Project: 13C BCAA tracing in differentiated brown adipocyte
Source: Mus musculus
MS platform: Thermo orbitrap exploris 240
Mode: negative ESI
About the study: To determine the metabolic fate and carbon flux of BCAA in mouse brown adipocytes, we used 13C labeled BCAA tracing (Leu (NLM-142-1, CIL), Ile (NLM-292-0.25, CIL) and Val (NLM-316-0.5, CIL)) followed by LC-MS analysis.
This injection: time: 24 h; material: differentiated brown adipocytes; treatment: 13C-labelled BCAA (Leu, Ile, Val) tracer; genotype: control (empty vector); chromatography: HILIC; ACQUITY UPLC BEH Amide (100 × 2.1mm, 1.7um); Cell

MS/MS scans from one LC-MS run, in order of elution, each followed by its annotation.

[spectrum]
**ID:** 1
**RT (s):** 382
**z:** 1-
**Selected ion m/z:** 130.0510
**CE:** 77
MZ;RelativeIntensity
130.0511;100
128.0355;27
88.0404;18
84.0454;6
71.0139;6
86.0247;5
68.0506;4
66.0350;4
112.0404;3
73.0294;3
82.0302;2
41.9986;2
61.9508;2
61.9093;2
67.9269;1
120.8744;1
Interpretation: Formula C5H9NO3, ion [M-H]-. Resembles 4-hydroxyproline (O=C(O)C1CC(O)CN1) but not peak for peak; possibly an isomer. Belongs to Organic acids and derivatives / Carboxylic acids and derivatives.
Fragment ions: 130.0511 precursor; 112.0404 C5H6NO2- (loss of H2O); 86.0247 C3H4NO2- (loss of C2H4O); 84.0454 C4H6NO- (loss of CH2O2); 82.0302 C4H4NO- (loss of CH4O2); 73.0294 C3H5O2- (loss of C2H3NO); 71.0139 C3H3O2- (loss of C2H5NO); 68.0506 C4H6N- (loss of CH2O3); 66.0350 C4H4N- (loss of CH2O2 + H2O)

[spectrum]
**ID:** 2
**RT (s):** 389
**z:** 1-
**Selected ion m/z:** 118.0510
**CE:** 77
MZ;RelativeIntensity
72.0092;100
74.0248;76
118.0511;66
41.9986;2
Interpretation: Ion formula C4H8NO3-; adduct and structure open. Likely class: Carboxylic acids and derivatives. Confidence 1.00.
Fragment ions: 118.0511 precursor; 74.0248 C2H4NO2- (loss of C2H4O); 72.0092 C2H2NO2- (loss of C2H6O)

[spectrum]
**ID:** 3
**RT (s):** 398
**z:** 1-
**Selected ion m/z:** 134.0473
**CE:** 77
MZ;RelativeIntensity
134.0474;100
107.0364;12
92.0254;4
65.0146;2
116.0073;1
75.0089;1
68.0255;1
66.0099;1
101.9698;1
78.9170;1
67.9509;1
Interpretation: Ion formula C5H4N5-; adduct and structure open. Confidence 1.00.
Fragment ions: 134.0474 precursor; 107.0364 C4H3N4- (loss of HCN); 92.0254 C4H2N3- (loss of CH2N2); 65.0146 C3HN2- (loss of C2H3N3)

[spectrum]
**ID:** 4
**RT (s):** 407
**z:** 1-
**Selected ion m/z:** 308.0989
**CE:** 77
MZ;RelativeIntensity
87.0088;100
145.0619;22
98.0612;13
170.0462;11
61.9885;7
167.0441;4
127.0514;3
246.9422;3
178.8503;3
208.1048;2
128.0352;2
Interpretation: Ion formula C11H18NO9-; adduct and structure open. Likely class: Organooxygen compounds. Confidence 1.00.
Fragment ions: 170.0462 C7H8NO4-; 98.0612 C5H8NO-; 87.0088 C3H3O3-

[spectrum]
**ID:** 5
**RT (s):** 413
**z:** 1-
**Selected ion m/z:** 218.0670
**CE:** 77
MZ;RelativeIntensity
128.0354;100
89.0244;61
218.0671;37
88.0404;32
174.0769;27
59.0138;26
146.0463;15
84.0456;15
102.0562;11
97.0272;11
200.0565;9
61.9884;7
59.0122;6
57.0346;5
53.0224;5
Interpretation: Ion formula C8H12NO6-; adduct and structure open. Likely class: Carboxylic acids and derivatives. Confidence 0.98.
Fragment ions: 218.0671 precursor; 200.0565 C8H10NO5- (loss of H2O); 174.0769 C7H12NO4- (loss of CO2); 146.0463 C5H8NO4- (loss of C3H4O2); 128.0354 C5H6NO3- (loss of C3H6O3); 102.0562 C4H8NO2-; 89.0244 C3H5O3-; 88.0404 C3H6NO2-; 84.0456 C4H6NO-; 59.0138 C2H3O2-; 57.0346 C3H5O-

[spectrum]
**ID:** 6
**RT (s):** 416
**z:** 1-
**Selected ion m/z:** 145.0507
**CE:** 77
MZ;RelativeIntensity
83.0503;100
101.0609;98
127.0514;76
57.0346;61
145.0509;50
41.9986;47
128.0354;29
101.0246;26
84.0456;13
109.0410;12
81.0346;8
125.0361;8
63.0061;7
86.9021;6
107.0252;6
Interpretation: Ion formula C6H9O4-; adduct and structure open. Likely class: Fatty Acyls. Confidence 1.00.
Fragment ions: 145.0509 precursor; 101.0609 C5H9O2- (loss of CO2); 101.0246 C4H5O3- (loss of C2H4O); 83.0503 C5H7O- (loss of CH2O3); 81.0346 C5H5O- (loss of CH2O2 + H2O); 57.0346 C3H5O- (loss of C3H4O3)

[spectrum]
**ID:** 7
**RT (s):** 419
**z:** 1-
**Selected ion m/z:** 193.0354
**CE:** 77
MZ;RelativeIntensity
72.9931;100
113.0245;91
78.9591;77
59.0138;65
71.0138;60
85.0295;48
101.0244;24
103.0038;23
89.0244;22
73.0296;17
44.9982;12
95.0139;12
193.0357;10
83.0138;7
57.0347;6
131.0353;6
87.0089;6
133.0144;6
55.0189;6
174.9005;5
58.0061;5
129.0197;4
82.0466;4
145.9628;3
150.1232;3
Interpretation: Ion formula C6H9O7-; adduct and structure open. Likely class: Organooxygen compounds. Confidence 1.00.
Fragment ions: 193.0357 precursor; 133.0144 C4H5O5- (loss of C2H4O2); 131.0353 C5H7O4- (loss of CH2O3); 129.0197 C5H5O4- (loss of CH2O2 + H2O); 113.0245 C5H5O3- (loss of CH4O4); 103.0038 C3H3O4- (loss of C3H6O3); 101.0244 C4H5O3- (loss of C2H4O4); 95.0139 C5H3O2- (loss of CH6O5); 89.0244 C3H5O3-; 87.0089 C3H3O3-; 85.0295 C4H5O2-; 83.0138 C4H3O2-; 73.0296 C3H5O2-; 72.9931 C2HO3-; 71.0138 C3H3O2-; 59.0138 C2H3O2-; 57.0347 C3H5O-; 55.0189 C3H3O-; 44.9982 CHO2-

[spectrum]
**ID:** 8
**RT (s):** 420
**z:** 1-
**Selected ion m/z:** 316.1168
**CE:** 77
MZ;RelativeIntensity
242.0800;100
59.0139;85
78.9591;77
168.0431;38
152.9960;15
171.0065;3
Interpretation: Glycero-3-phosphocholine, C[N+](C)(C)CCOP(=O)([O-])OCC(O)CO; C8H20NO6P, [M+CH3COO]-. No standard was run. Likely class: Glycerophospholipids. Confidence 0.99.
Chance of each structure for C8H20NO6P [M+CH3COO]-: Glycero-3-phosphocholine, C[N+](C)(C)CCOP(=O)([O-])OCC(O)CO: 0.99; something else: 0.01
Fragment ions: 242.0800 C7H17NO6P- (piece *[N+](C)(C)CCOP(=O)([O-])OCC(O)CO); 168.0431 C4H11NO4P-; 152.9960 C3H6O5P- glycerophosphate minus water; 78.9591 O3P- metaphosphate; 59.0139 C2H3O2-

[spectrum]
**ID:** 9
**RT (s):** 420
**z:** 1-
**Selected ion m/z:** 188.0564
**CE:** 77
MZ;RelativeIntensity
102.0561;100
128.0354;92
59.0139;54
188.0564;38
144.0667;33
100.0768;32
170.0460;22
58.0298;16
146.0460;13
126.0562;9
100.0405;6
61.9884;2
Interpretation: N-acetyl-dl-glutamic acid, C7H11NO5, [M-H]-, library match (level 2). SMILES CC(O)=NC(CCC(=O)O)C(=O)O. Class: Carboxylic acids and derivatives.
Fragment ions: 188.0564 precursor; 170.0460 C7H8NO4- (loss of H2O); 146.0460 C5H8NO4- (loss of C2H2O); 144.0667 C6H10NO3- (loss of CO2); 128.0354 C5H6NO3- (piece *CC(N=C(C)O)C(=O)O); 126.0562 C6H8NO2- (loss of CH2O3); 102.0561 C4H8NO2- (loss of C3H2O3); 100.0768 C5H10NO- (loss of C2O4); 100.0405 C4H6NO2- (loss of C3H4O3); 59.0139 C2H3O2- acetate or sugar cross-ring ion; 58.0298 C2H4NO-

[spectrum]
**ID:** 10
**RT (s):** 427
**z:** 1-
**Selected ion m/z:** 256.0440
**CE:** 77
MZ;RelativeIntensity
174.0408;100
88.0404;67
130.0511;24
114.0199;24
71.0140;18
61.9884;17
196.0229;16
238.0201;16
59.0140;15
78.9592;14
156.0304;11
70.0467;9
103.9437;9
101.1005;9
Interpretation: Ion formula C8H11NNaO7-; adduct and structure open. Likely class: Carboxylic acids and derivatives. Another ion of the same compound would help confirm this. Confidence 0.98.
Fragment ions: 196.0229 C6H7NNaO5- (loss of C2H4O2); 174.0408 C6H8NO5- (loss of C2H3NaO2); 156.0304 C6H6NO4-; 130.0511 C5H8NO3-; 114.0199 C4H4NO3-; 88.0404 C3H6NO2-; 71.0140 C3H3O2-; 59.0140 C2H3O2-

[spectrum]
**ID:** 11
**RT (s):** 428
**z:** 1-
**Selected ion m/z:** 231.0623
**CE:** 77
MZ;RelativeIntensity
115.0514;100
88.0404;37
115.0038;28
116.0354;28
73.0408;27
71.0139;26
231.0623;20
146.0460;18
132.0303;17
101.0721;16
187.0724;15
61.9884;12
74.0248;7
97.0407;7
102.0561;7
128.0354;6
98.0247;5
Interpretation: Ion formula C8H11N2O6-; adduct and structure open. Likely class: Carboxylic acids and derivatives. Confidence 0.98.
Fragment ions: 231.0623 precursor; 187.0724 C7H11N2O4- (loss of CO2); 146.0460 C5H8NO4- (loss of C3H3NO2); 132.0303 C4H6NO4- (loss of C4H5NO2); 128.0354 C5H6NO3-; 116.0354 C4H6NO3-; 115.0514 C4H7N2O2-; 115.0038 C4H3O4-; 102.0561 C4H8NO2-; 101.0721 C4H9N2O-; 98.0247 C4H4NO2-; 97.0407 C4H5N2O-; 88.0404 C3H6NO2-; 74.0248 C2H4NO2-; 73.0408 C2H5N2O-; 71.0139 C3H3O2-

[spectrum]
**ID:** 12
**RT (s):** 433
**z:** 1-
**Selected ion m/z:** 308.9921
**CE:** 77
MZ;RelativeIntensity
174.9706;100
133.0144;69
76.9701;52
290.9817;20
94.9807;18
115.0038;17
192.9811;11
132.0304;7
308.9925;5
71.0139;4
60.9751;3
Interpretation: Best formula C9H10O10S as [M-H]-; not identified further.
Fragment ions: 308.9925 precursor; 290.9817 C9H7O9S- (loss of H2O); 192.9811 C5H5O6S-; 174.9706 C5H3O5S-; 133.0144 C4H5O5-; 115.0038 C4H3O4-; 94.9807 CH3O3S-; 76.9701 CHO2S-

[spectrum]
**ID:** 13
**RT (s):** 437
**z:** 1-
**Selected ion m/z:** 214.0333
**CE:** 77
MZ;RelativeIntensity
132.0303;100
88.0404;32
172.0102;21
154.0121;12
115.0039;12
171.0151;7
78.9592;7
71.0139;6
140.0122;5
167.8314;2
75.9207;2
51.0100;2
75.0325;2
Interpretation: Ion formula C6H9NNaO6-; adduct and structure open. Likely class: Carboxylic acids and derivatives. Another ion of the same compound would help confirm this. Confidence 0.97.
Fragment ions: 154.0121 C4H5NNaO4- (loss of C2H4O2); 132.0303 C4H6NO4- (loss of C2H3NaO2); 115.0039 C4H3O4- (loss of C2H6NNaO2); 88.0404 C3H6NO2-; 71.0139 C3H3O2-

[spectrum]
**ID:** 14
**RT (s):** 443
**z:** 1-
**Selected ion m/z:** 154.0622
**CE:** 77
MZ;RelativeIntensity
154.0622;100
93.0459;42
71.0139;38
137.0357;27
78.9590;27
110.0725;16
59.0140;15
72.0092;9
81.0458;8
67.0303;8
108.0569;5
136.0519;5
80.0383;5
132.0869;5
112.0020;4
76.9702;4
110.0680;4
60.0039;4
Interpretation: Ion formula C6H8N3O2-; adduct and structure open. Likely class: Carboxylic acids and derivatives. Confidence 1.00.
Fragment ions: 154.0622 precursor; 137.0357 C6H5N2O2- (loss of NH3); 136.0519 C6H6N3O- (loss of H2O); 110.0725 C5H8N3- (loss of CO2); 108.0569 C5H6N3- (loss of CH2O2); 93.0459 C5H5N2- (loss of CH3NO2); 81.0458 C4H5N2- (loss of C2H3NO2); 80.0383 C4H4N2-•; 72.0092 C2H2NO2- (loss of C4H6N2); 71.0139 C3H3O2- (loss of C3H5N3); 67.0303 C3H3N2- (loss of C3H5NO2); 59.0140 C2H3O2- (loss of C4H5N3)

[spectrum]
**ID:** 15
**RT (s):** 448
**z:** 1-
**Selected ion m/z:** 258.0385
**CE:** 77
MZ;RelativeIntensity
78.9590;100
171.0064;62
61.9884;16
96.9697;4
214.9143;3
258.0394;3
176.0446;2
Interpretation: Ion formula C6H13NO8P-; adduct and structure open. Likely class: Glycerophospholipids. Confidence 1.00.
Fragment ions: 258.0394 precursor; 171.0064 C3H8O6P- (loss of C3H5NO2); 78.9590 O3P-

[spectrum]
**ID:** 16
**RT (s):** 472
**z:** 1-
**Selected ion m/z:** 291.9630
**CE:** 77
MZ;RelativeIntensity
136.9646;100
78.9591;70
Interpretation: Precursor ion composition C4H8NO10P2-; no structure assigned.
Fragment ions: 136.9646 C2H2O5P-; 78.9591 O3P-

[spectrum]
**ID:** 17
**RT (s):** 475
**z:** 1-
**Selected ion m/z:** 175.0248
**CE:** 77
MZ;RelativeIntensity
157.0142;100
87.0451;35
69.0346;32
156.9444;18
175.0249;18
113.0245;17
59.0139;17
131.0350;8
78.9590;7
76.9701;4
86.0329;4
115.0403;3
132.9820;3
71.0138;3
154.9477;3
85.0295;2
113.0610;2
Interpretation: [M-H]-, C6H8O6, O=C(O)CC(CC(=O)O)C(=O)O, Tricarballylic acid [level 2]. Class: Organic acids and derivatives / Carboxylic acids and derivatives.
Fragment ions: 175.0249 precursor; 157.0142 C6H5O5- (loss of H2O); 131.0350 C5H7O4- (loss of CO2); 113.0245 C5H5O3- (loss of CH2O3); 87.0451 C4H7O2- (loss of C2O4); 85.0295 C4H5O2- (loss of C2H2O4); 71.0138 C3H3O2-; 69.0346 C4H5O-; 59.0139 C2H3O2- acetate or sugar cross-ring ion

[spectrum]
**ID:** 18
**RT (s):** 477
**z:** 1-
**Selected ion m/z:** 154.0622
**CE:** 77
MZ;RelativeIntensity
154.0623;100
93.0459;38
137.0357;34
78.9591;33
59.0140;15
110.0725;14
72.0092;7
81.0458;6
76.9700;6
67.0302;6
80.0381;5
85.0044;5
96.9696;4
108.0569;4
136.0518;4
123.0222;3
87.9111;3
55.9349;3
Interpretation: Ion formula C6H8N3O2-; adduct and structure open. Likely class: Carboxylic acids and derivatives. Confidence 1.00.
Fragment ions: 154.0623 precursor; 137.0357 C6H5N2O2- (loss of NH3); 136.0518 C6H6N3O- (loss of H2O); 110.0725 C5H8N3- (loss of CO2); 108.0569 C5H6N3- (loss of CH2O2); 93.0459 C5H5N2- (loss of CH3NO2); 85.0044 C2HN2O2- (loss of C4H7N); 81.0458 C4H5N2- (loss of C2H3NO2); 80.0381 C4H4N2-•; 72.0092 C2H2NO2- (loss of C4H6N2); 67.0302 C3H3N2- (loss of C3H5NO2); 59.0140 C2H3O2- (loss of C4H5N3)

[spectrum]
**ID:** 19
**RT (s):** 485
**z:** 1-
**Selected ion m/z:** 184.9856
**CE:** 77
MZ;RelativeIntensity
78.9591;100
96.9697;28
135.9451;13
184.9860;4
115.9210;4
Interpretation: Likely formula C3H7O7P ([M-H]-, ion C3H6O7P-). Confidence 0.99.
Chance of each structure for C3H7O7P [M-H]-: 3-phosphoglyceric acid, O=C(O)C(O)COP(=O)(O)O: 0.30; 2-phosphoglyceric acid, O=C(O)C(CO)OP(=O)(O)O: 0.16; phosphono 2,3-dihydroxypropanoate, O=C(OP(=O)(O)O)C(O)CO: 0.07; something else: 0.47
Fragment ions: 184.9860 precursor; 96.9697 H2O4P- (loss of C3H4O3); 78.9591 O3P-

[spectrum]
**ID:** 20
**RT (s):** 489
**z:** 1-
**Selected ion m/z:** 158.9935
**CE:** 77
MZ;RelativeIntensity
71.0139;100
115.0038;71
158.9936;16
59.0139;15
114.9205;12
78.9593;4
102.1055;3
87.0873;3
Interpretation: Ion formula C5H3O6-; adduct and structure open. Confidence 1.00.
Fragment ions: 158.9936 precursor; 115.0038 C4H3O4- (loss of CO2); 71.0139 C3H3O2- (loss of C2O4); 59.0139 C2H3O2- (loss of C3O4)

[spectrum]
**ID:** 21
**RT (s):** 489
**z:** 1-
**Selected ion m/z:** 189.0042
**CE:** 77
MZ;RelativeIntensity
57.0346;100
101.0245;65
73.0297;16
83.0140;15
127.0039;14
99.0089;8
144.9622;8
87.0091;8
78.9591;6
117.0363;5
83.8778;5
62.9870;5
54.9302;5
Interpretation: Likely formula C6H6O7 ([M-H]-, ion C6H5O7-). Likely class: Carboxylic acids and derivatives. Confidence 0.99.
Chance of each structure for C6H6O7 [M-H]-: 2-[3-(carboxymethyl)-4-oxodioxetan-3-yl]acetic acid, O=C(O)CC1(CC(=O)O)OOC1=O: 0.31; 2-(carboxymethyl)oxirane-2,3-dicarboxylic acid, O=C(O)CC1(C(=O)O)OC1C(=O)O: 0.08; 2-[(4S)-4-hydroxy-3,6-dioxodioxan-4-yl]acetic acid, O=C(O)CC1(O)CC(=O)OOC1=O: 0.06; 1-hydroxyprop-1-ene-1,2,3-tricarboxylic acid, O=C(O)CC(C(=O)O)=C(O)C(=O)O: 0.03; something else: 0.52
Fragment ions: 127.0039 C5H3O4- (loss of CH2O3); 101.0245 C4H5O3- (loss of C2O4); 99.0089 C4H3O3- (loss of C2H2O4); 87.0091 C3H3O3-; 83.0140 C4H3O2-; 73.0297 C3H5O2-; 57.0346 C3H5O-

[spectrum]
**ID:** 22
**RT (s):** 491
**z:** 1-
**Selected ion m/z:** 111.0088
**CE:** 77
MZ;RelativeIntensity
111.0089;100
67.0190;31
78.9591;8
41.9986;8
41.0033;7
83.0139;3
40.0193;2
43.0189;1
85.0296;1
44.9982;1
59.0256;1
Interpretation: Likely formula C5H4O3 ([M-H]-, ion C5H3O3-). Confidence 0.96.
Chance of each structure for C5H4O3 [M-H]-: 2-Furoic acid, O=C(O)c1ccco1: 0.13; 4-hydroxycyclopent-4-ene-1,3-dione, O=C1C=C(O)C(=O)C1: 0.07; 3-Furoic acid, O=C(O)c1ccoc1: 0.07; 4-hydroxy-5-methylidenefuran-2-one, C=C1OC(=O)C=C1O: 0.04; O=c1ccoc(O)c1 (in silico): 0.04; something else: 0.65
Fragment ions: 111.0089 precursor; 83.0139 C4H3O2- (loss of CO); 67.0190 C4H3O- (loss of CO2); 41.0033 C2HO- (loss of C3H2O2)

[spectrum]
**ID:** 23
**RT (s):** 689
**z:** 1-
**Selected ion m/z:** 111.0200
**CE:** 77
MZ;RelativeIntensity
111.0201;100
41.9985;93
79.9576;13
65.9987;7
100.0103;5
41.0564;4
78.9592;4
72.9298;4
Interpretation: Likely formula C4H4N2O2 ([M-H]-, ion C4H3N2O2-). Confidence 0.96.
Chance of each structure for C4H4N2O2 [M-H]-: Uracil, O=c1cc[nH]c(=O)[nH]1: 0.36; 2-methylideneimidazolidine-4,5-dione, C=C1NC(=O)C(=O)N1: 0.05; 5-methylimidazole-2,4-dione, CC1=NC(=O)NC1=O: 0.03; pyrazine-2,5-diol, Oc1cnc(O)cn1: 0.03; something else: 0.53
Fragment ions: 111.0201 precursor; 65.9987 C3NO- (loss of CH3NO); 41.9985 CNO- (loss of C3H3NO)
